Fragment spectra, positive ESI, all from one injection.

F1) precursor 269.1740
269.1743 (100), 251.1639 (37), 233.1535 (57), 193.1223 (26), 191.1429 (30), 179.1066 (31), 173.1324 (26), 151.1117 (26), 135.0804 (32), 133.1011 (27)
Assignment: Ion formula C15H25O4+; adduct and structure open. RT 140 s.
Annotated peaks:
  133.1011 C10H13+
  135.0804 C9H11O+
  151.1117 C10H15O+
  173.1324 C13H17+ loss of C2H8O4
  179.1066 C11H15O2+ loss of C4H10O2
  191.1429 C13H19O+ loss of C2H6O3
  193.1223 C12H17O2+ loss of C3H8O2
  233.1535 C15H21O2+ loss of 2 H2O
  251.1639 C15H23O3+ loss of H2O
  269.1743 C15H25O4+ precursor

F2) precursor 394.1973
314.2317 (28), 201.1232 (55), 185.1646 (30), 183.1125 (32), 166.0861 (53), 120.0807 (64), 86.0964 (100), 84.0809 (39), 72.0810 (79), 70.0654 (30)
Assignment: Likely formula C19H27N3O6 ([M+H]+, ion C19H28N3O6+). RT 146 s.
Annotated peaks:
  70.0654 C4H8N+
  72.0810 C4H10N+
  84.0809 C5H10N+
  86.0964 C5H12N+
  120.0807 C8H10N+
  166.0861 C9H12NO2+
  183.1125 C9H15N2O2+
  185.1646 C10H21N2O+
  201.1232 C9H17N2O3+
Ranked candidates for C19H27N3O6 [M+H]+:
  Val-Glu-Phe, CC(C)C(N)C(=O)NC(CCC(=O)O)C(=O)NC(Cc1ccccc1)C(=O)O 47%
  Glu-Val-Phe, CC(C)C(NC(=O)C(N)CCC(=O)O)C(=O)NC(Cc1ccccc1)C(=O)O 18%
  something else 35%

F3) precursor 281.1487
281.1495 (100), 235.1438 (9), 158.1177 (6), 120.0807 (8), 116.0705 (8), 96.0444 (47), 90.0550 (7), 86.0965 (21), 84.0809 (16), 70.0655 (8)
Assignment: Likely formula C14H20N2O4 ([M+H]+, ion C14H21N2O4+). Likely class: Carboxylic acids and derivatives. RT 139 s.
Annotated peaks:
  70.0655 C4H8N+
  84.0809 C5H10N+
  86.0965 C5H12N+
  90.0550 C3H8NO2+
  96.0444 C5H6NO+
  116.0705 C5H10NO2+
  120.0807 C8H10N+
  158.1177 C8H16NO2+
  235.1438 C13H19N2O2+ loss of CH2O2
  281.1495 C14H21N2O4+ precursor
Ranked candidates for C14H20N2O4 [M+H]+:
  3-methyl-2-(2-pyridin-3-yloxypropanoylamino)pentanoic acid, CCC(C)C(NC(=O)C(C)Oc1cccnc1)C(=O)O 19%
  4-methyl-2-(2-pyridin-3-yloxypropanoylamino)pentanoic acid, CC(C)CC(NC(=O)C(C)Oc1cccnc1)C(=O)O 9%
  something else 72%

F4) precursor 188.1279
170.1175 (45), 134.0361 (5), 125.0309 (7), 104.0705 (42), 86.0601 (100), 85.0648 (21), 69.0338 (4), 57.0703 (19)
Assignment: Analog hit: a known compound | CCCCC(=O)NCCC(=O)O | [M+H]+ | delta +14.0157 | +CH2. 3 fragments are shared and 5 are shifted. So [M+H]+ of C9H17NO3. Most simply one more CH2 (methylated form or homolog), position undetermined. The scaffold is a hypothesis. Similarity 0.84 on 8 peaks. RT 143 s.
Annotated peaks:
  57.0703 C4H9+
  69.0338 C4H5O+
  85.0648 C5H9O+
  86.0601 C4H8NO+
  104.0705 C4H10NO2+ loss of C5H8O
  170.1175 C9H16NO2+ loss of H2O

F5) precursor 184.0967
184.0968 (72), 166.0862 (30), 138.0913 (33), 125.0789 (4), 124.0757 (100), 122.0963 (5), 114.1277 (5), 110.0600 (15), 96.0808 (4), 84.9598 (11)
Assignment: Likely formula C9H13NO3 ([M+H]+, ion C9H14NO3+). RT 144 s.
Annotated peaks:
  96.0808 C6H10N+ loss of C3H4O3
  110.0600 C6H8NO+ loss of C3H6O2
  122.0963 C8H12N+ loss of CH2O3
  124.0757 C7H10NO+ loss of C2H4O2
  138.0913 C8H12NO+ loss of CH2O2
  166.0862 C9H12NO2+ loss of H2O
  184.0968 C9H14NO3+ precursor
Ranked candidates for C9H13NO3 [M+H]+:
  CC1(C)OC(=O)C2C(=O)NCCC21 7%
  O=C(O)CC12CCCN1C(=O)CC2 (in silico) 4%
  something else 89%

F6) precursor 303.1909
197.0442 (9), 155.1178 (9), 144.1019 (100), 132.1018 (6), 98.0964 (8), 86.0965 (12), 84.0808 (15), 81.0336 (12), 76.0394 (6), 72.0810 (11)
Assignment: Likely formula C14H26N2O5 ([M+H]+, ion C14H27N2O5+). RT 142 s.
Annotated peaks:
  72.0810 C4H10N+
  76.0394 C2H6NO2+
  81.0336 C5H5O+
  84.0808 C5H10N+
  86.0965 C5H12N+
  98.0964 C6H12N+
  132.1018 C6H14NO2+
  144.1019 C7H14NO2+
  155.1178 C8H15N2O+

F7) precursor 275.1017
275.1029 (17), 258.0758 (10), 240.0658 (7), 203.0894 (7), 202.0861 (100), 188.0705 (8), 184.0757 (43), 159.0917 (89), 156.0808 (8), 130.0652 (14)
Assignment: Best formula C14H14N2O4 as [M+H]+; not identified further. RT 144 s.
Annotated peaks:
  130.0652 C9H8N+
  156.0808 C11H10N+
  159.0917 C10H11N2+
  184.0757 C12H10NO+ loss of C2H5NO3
  188.0705 C11H10NO2+ loss of C3H5NO2
  202.0861 C12H12NO2+ loss of C2H3NO2
  240.0658 C14H10NO3+ loss of H2O + NH3
  258.0758 C14H12NO4+ loss of NH3
  275.1029 C14H15N2O4+ precursor

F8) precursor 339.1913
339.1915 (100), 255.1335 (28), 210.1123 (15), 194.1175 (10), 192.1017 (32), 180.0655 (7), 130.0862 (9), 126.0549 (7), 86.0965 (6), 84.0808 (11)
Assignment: Ion formula probably C17H27N2O5+. RT 147 s.
Annotated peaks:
  84.0808 C5H10N+
  86.0965 C5H12N+
  126.0549 C6H8NO2+
  130.0862 C6H12NO2+
  180.0655 C9H10NO3+
  192.1017 C11H14NO2+
  194.1175 C11H16NO2+
  210.1123 C11H16NO3+
  255.1335 C12H19N2O4+ loss of C5H8O
  339.1915 C17H27N2O5+ precursor

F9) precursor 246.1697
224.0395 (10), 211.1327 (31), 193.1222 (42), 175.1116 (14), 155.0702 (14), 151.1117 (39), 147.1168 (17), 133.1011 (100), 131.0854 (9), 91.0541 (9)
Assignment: Likely formula C12H20O4 ([M+NH4]+, ion C12H24NO4+). RT 148 s.
Annotated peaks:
  91.0541 C7H7+
  131.0854 C10H11+
  133.1011 C10H13+
  147.1168 C11H15+ loss of CH9NO4
  151.1117 C10H15O+ loss of C2H9NO3
  175.1116 C12H15O+ loss of H9NO3
  193.1222 C12H17O2+ loss of 2 H2O + NH3
  211.1327 C12H19O3+ loss of H2O + NH3
Ranked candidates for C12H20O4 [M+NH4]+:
  11-hydroxy-9,10-dihydrojasmonic acid, CC(O)CCCC1C(=O)CCC1CC(=O)O 19%
  12-hydroxy-9,10-dihydrojasmonic acid, O=C(O)CC1CCC(=O)C1CCCCCO 3%
  something else 78%

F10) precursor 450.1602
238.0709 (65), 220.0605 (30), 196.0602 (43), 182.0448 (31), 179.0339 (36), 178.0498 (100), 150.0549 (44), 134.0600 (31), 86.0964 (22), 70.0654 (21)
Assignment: Ion formula C18H28NO12+; adduct and structure open. Likely class: Carboxylic acids and derivatives. RT 147 s.
Annotated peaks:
  70.0654 C4H8N+
  86.0964 C5H12N+
  134.0600 C8H8NO+
  150.0549 C8H8NO2+
  178.0498 C9H8NO3+
  179.0339 C9H7O4+
  182.0448 C8H8NO4+
  196.0602 C9H10NO4+
  220.0605 C11H10NO4+
  238.0709 C11H12NO5+

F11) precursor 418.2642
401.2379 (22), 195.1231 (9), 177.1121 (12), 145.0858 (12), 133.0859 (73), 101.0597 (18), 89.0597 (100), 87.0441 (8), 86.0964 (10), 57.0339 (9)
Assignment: Likely formula C17H36O10 ([M+NH4]+, ion C17H40NO10+). Likely class: Glycerolipids. RT 141 s.
Annotated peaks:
  57.0339 C3H5O+
  87.0441 C4H7O2+
  89.0597 C4H9O2+
  101.0597 C5H9O2+
  133.0859 C6H13O3+
  145.0858 C7H13O3+
  177.1121 C8H17O4+
  195.1231 C8H19O5+
  401.2379 C17H37O10+ loss of NH3
Ranked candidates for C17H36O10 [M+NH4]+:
  OCCOCCOCCOCCOCCOCC(O)COCCOCCO (in silico) 8%
  OCCOCCOCCOCCOCC(O)COCCOCCOCCO (in silico) 7%
  something else 85%

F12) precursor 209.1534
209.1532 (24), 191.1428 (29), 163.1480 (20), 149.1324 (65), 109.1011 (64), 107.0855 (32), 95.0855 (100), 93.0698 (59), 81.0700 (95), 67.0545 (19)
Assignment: Ion formula C13H21O2+; adduct and structure open. RT 139 s.
Annotated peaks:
  67.0545 C5H7+
  81.0700 C6H9+
  93.0698 C7H9+
  95.0855 C7H11+
  107.0855 C8H11+
  109.1011 C8H13+
  149.1324 C11H17+ loss of C2H4O2
  163.1480 C12H19+ loss of CH2O2
  191.1428 C13H19O+ loss of H2O
  209.1532 C13H21O2+ precursor

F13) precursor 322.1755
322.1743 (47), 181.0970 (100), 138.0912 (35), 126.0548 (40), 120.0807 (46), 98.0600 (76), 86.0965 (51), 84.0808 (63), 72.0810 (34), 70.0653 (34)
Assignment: Ion formula C16H24N3O4+; adduct and structure open. RT 142 s.
Annotated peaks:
  70.0653 C4H8N+
  72.0810 C4H10N+
  84.0808 C5H10N+
  86.0965 C5H12N+
  98.0600 C5H8NO+
  120.0807 C8H10N+
  126.0548 C6H8NO2+
  138.0912 C8H12NO+
  181.0970 C9H13N2O2+
  322.1743 C16H24N3O4+ precursor

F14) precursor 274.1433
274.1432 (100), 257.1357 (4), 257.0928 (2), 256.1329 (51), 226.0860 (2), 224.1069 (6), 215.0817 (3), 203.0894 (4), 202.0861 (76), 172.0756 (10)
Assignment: Likely formula C16H19NO3 ([M+H]+, ion C16H20NO3+). Likely class: Quinolines and derivatives. RT 150 s.
Annotated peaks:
  172.0756 C11H10NO+
  202.0861 C12H12NO2+ loss of C4H8O
  224.1069 C15H14NO+ loss of CH6O2
  256.1329 C16H18NO2+ loss of H2O
  274.1432 C16H20NO3+ precursor
Ranked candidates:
  Edulinine, COc1c(CC(O)C(C)(C)O)c(=O)n(C)c2ccccc12 as [M+H-H2O]+ 8%
  Orijanone, COc1c(CC(=O)C(C)C)c(=O)n(C)c2ccccc12 as [M+H]+ 7%
  COc1c2c(nc3c(C)cccc13)OC(C(C)(C)O)C2 as [M+H]+ (in silico) 4%
  COc1c(CC2OC2(C)C)c(=O)n(C)c2ccccc12 as [M+H]+ 4%
  something else 77%

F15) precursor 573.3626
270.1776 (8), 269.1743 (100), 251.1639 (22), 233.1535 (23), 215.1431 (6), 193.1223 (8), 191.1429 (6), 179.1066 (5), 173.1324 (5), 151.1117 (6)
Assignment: Ion formula C30H53O10+; adduct and structure open. RT 140 s.
Annotated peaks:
  151.1117 C10H15O+
  173.1324 C13H17+
  179.1066 C11H15O2+
  191.1429 C13H19O+
  193.1223 C12H17O2+
  215.1431 C15H19O+
  233.1535 C15H21O2+
  251.1639 C15H23O3+
  269.1743 C15H25O4+

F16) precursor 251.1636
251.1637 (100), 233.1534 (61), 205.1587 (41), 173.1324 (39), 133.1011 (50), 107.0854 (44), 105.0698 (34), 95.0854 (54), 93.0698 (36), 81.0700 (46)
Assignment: Ion formula C15H23O3+; adduct and structure open. RT 140 s.
Annotated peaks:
  81.0700 C6H9+
  93.0698 C7H9+
  95.0854 C7H11+
  105.0698 C8H9+
  107.0854 C8H11+
  133.1011 C10H13+
  173.1324 C13H17+ loss of C2H6O3
  205.1587 C14H21O+ loss of CH2O2
  233.1534 C15H21O2+ loss of H2O
  251.1637 C15H23O3+ precursor

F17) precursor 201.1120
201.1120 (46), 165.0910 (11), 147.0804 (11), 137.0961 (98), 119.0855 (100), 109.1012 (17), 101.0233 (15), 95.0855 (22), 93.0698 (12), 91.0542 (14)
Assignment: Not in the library, but it fragments like Azelaic acid (O=C(O)CCCCCCCC(=O)O) offset by +12.0000 = +C. 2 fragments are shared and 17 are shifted. Likely C10H16O4, observed as [M+H]+. The link is tentative. RT 147 s.
Annotated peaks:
  91.0542 C7H7+
  93.0698 C7H9+
  95.0855 C7H11+
  109.1012 C8H13+ loss of C2H4O4
  119.0855 C9H11+ loss of CH6O4
  137.0961 C9H13O+ loss of CH2O2 + H2O
  147.0804 C10H11O+ loss of 3 H2O
  165.0910 C10H13O2+ loss of 2 H2O
  201.1120 C10H17O4+ precursor

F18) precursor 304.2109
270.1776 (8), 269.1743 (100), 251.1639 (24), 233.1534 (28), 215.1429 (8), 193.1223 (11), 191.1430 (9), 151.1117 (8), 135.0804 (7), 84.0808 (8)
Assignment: Likely formula C15H26O5 ([M+NH4]+, ion C15H30NO5+). RT 140 s.
Annotated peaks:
  135.0804 C9H11O+
  151.1117 C10H15O+
  191.1430 C13H19O+
  193.1223 C12H17O2+
  215.1429 C15H19O+ loss of H11NO4
  233.1534 C15H21O2+ loss of H9NO3
  251.1639 C15H23O3+ loss of 2 H2O + NH3
  269.1743 C15H25O4+ loss of H2O + NH3

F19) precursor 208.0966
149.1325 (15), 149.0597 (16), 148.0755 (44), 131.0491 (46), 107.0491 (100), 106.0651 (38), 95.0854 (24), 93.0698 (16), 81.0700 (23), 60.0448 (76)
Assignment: Ion formula C11H14NO3+; adduct and structure open. RT 138 s.
Annotated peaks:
  60.0448 C2H6NO+
  81.0700 C6H9+
  93.0698 C7H9+
  95.0854 C7H11+
  106.0651 C7H8N+
  107.0491 C7H7O+
  131.0491 C9H7O+ loss of C2H7NO2
  148.0755 C9H10NO+ loss of C2H4O2
  149.0597 C9H9O2+ loss of C2H5NO

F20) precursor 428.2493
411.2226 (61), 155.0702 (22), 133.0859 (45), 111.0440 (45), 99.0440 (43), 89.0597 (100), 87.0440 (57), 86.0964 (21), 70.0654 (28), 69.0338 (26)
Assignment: Ion formula C18H38NO10+; adduct and structure open. RT 145 s.
Annotated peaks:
  69.0338 C4H5O+
  87.0440 C4H7O2+
  89.0597 C4H9O2+
  99.0440 C5H7O2+
  111.0440 C6H7O2+
  133.0859 C6H13O3+
  155.0702 C8H11O3+
  411.2226 C18H35O10+ loss of NH3

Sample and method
Organism: Homo sapiens
MS platform: Q Exactive
Study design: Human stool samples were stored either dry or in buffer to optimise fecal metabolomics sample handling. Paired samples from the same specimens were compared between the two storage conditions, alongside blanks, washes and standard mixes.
This injection: material: stool; method: C18 RP UHPLC positive, Q Exactive; treatment: stored dry (no buffer)
Dataset: Neurogerm Core buffer-stored samples.
